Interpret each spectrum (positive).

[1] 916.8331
575.502[6] "C37H67O4+"; 591.535[2] "C38H71O4+"; 601.520[5] "C39H69O4+"; 603.533[23] "C39H71O4+"; 615.536[6] "C40H71O4+"; 617.551[42] "C40H73O4+"; 619.566[11] "C40H75O4+"; 629.552[2] "C41H73O4+"; 643.566[5] "C42H75O4+"; 898.895[3]; 899.812[2]; 916.832[100] "C58H110NO6+ (precursor)"
Interpretation: Level 3: TG 55:3 | C58H106O6 | [M+NH4]+. RT 10.8 min.

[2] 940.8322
287.236[2]; 599.503[8] "C39H67O4+"; 601.525[3]; 603.532[2] "C39H71O4+"; 617.547[1]; 619.565[12] "C40H75O4+"; 625.518[3] "C41H69O4+"; 627.539[3]; 629.551[3] "C41H73O4+"; 631.561[1]; 639.543[2]; 641.553[5] "C42H73O4+"; 643.565[10] "C42H75O4+"; 645.580[1] "C42H77O4+"; 922.906[2]; 923.807[6] "C60H107O6+ (loss of NH3)"; 937.827[1]; 940.832[100] "C60H110NO6+ (precursor)"
Interpretation: triacylglycerol; TG 57:5; C60H106O6; [M+NH4]+. RT 10.7 min.

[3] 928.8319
289.252[2] "C20H33O+"; 577.519[3] "C37H69O4+"; 599.503[2] "C39H67O4+"; 601.519[9] "C39H69O4+"; 603.534[13] "C39H71O4+"; 605.549[15] "C39H73O4+"; 627.534[19] "C41H71O4+"; 629.550[33] "C41H73O4+"; 631.565[13] "C41H75O4+"; 655.564[4] "C43H75O4+"; 893.794[2] "C59H105O5+ (loss of H2O + NH3)"; 911.805[11] "C59H107O6+ (loss of NH3)"; 928.832[100] "C59H110NO6+ (precursor)"
Interpretation: [M+NH4]+ of TG 56:4, C59H106O6 (rule-based lipid annotation). Sum composition; the individual chains are not resolved. RT 10.7 min.

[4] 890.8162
549.487[2] "C35H65O4+"; 577.517[24] "C37H69O4+"; 589.521[6] "C38H69O4+"; 591.535[41] "C38H71O4+"; 593.552[4] "C38H73O4+"; 603.535[13] "C39H71O4+"; 605.549[3] "C39H73O4+"; 617.549[24] "C40H73O4+"; 890.818[100] "C56H108NO6+ (precursor)"
Interpretation: [M+NH4]+ of TG 53:2, C56H104O6 (rule-based lipid annotation). Sum composition; the individual chains are not resolved. RT 10.8 min.

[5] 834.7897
184.074[12] "C9H12O4+•"; 535.506[6] "C35H67O3+"; 535.529[5]; 537.527[80] "C35H69O3+"; 547.471[5]; 561.524[100] "C37H69O3+"; 563.493[5]; 563.549[13]; 563.573[5]; 575.503[25]; 577.529[5]; 774.579[8]; 774.621[4]; 800.657[4]; 816.680[5]; 817.763[12] "C53H101O5+ (loss of NH3)"; 834.790[95] "C53H104NO5+ (precursor)"
Interpretation: Likely formula C53H100O5 ([M+NH4]+, ion C53H104NO5+). Class: Glycerolipids. Estimated probability 0.96. RT 10.8 min.

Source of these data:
Organism listed for the study: Homo sapiens/Rattus norvegicus
Sample metadata: method: QTOF positive mode
Dataset: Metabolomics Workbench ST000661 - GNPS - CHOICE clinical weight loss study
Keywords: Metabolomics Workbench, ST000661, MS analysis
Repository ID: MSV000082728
